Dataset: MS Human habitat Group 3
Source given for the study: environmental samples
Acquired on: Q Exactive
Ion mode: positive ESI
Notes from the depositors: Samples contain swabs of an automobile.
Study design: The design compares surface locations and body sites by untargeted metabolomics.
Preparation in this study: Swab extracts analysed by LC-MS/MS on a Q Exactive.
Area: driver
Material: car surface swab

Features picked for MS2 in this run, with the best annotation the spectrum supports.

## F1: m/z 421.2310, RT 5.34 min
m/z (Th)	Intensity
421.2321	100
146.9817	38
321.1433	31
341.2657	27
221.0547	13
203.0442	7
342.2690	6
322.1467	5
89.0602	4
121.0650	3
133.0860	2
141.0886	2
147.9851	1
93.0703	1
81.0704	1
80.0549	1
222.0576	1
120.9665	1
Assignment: C18H39O7P, [M+Na]+: Tri(butoxyethyl)phosphate or an isomer (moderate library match). O(CCOCCCC)P(=O)(OCCOCCCC)OCCOCCCC.
Peak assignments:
  141.0886: C6H14NaO2+
  146.9817: C2H5NaO4P+
  203.0442: C6H13NaO4P+
  221.0547: C6H15NaO5P+
  321.1433: C12H27NaO6P+ (loss of C6H12O)
  421.2321: precursor

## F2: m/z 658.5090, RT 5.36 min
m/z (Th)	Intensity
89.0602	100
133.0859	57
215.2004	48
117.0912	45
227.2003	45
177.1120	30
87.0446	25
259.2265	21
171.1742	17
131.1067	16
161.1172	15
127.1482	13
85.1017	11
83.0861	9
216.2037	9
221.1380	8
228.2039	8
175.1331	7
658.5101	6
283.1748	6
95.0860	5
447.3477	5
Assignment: Likely formula C33H68O11 ([M+NH4]+, ion C33H72NO11+). (p = 0.99).
Possible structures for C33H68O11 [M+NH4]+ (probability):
  0.19 CCCCCCCCCOCCOCCOCCOCCOCCOCCOCCOCCOCCOCCOCCCC (in silico)
  0.05 C13-Alcohol-10-ethoxylate, CCCCCCCCCCCCCOCCOCCOCCOCCOCCOCCOCCOCCOCCOCCO
  0.76 not listed
Peak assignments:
  83.0861: C6H11+
  85.1017: C6H13+
  87.0446: C4H7O2+
  89.0602: C4H9O2+
  95.0860: C7H11+
  117.0912: C6H13O2+
  127.1482: C9H19+
  131.1067: C7H15O2+
  161.1172: C8H17O3+
  171.1742: C11H23O+
  175.1331: C9H19O3+
  177.1120: C8H17O4+
  215.2004: C13H27O2+
  221.1380: C10H21O5+
  227.2003: C14H27O2+
  259.2265: C15H31O3+
  283.1748: C12H27O7+
  658.5101: precursor

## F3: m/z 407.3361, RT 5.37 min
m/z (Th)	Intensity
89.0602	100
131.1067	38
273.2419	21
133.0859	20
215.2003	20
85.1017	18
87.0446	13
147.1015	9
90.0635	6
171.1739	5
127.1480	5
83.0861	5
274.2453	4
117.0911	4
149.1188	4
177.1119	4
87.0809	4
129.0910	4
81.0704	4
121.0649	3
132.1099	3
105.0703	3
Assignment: Likely formula C22H46O6 ([M+H]+, ion C22H47O6+). (p = 1.00).
Peak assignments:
  83.0861: C6H11+
  85.1017: C6H13+
  87.0446: C4H7O2+
  117.0911: C6H13O2+
  127.1480: C9H19+
  131.1067: C7H15O2+
  147.1015: C7H15O3+
  171.1739: C11H23O+
  215.2003: C13H27O2+ (loss of C9H20O4)
  273.2419: C16H33O3+ (loss of C6H14O3)

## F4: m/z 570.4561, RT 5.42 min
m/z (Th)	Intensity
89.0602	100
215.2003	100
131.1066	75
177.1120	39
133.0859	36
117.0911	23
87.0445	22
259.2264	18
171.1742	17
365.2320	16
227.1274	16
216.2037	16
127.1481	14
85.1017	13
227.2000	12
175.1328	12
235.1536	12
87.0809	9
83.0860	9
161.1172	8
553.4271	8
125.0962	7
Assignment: Likely formula C29H60O9 ([M+NH4]+, ion C29H64NO9+). (p = 0.99).
Peak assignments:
  83.0860: C6H11+
  85.1017: C6H13+
  87.0445: C4H7O2+
  87.0809: C5H11O+
  89.0602: C4H9O2+
  117.0911: C6H13O2+
  125.0962: C8H13O+
  127.1481: C9H19+
  131.1066: C7H15O2+
  161.1172: C8H17O3+
  171.1742: C11H23O+
  175.1328: C9H19O3+
  177.1120: C8H17O4+
  215.2003: C13H27O2+
  227.1274: C12H19O4+
  227.2000: C14H27O2+
  235.1536: C11H23O5+
  259.2264: C15H31O3+

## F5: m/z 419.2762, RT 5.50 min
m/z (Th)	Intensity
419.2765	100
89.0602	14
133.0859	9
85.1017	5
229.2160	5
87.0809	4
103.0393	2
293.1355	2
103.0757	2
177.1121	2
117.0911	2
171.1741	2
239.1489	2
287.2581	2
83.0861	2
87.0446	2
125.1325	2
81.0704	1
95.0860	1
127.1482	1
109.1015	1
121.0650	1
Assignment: Likely formula C23H40O5 ([M+Na]+, ion C23H40NaO5+). Another ion of the same compound would help confirm this. (p = 0.92).
Peak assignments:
  81.0704: C6H9+
  83.0861: C6H11+
  85.1017: C6H13+
  87.0446: C4H7O2+
  87.0809: C5H11O+
  95.0860: C7H11+
  103.0393: C4H7O3+
  103.0757: C5H11O2+
  109.1015: C8H13+
  117.0911: C6H13O2+
  121.0650: C8H9O+
  125.1325: C9H17+
  127.1482: C9H19+
  171.1741: C11H23O+
  229.2160: C14H29O2+ (loss of C9H11NaO3)
  287.2581: C17H35O3+ (loss of C6H5NaO2)
  293.1355: C14H22NaO5+ (loss of C9H18)
  419.2765: precursor
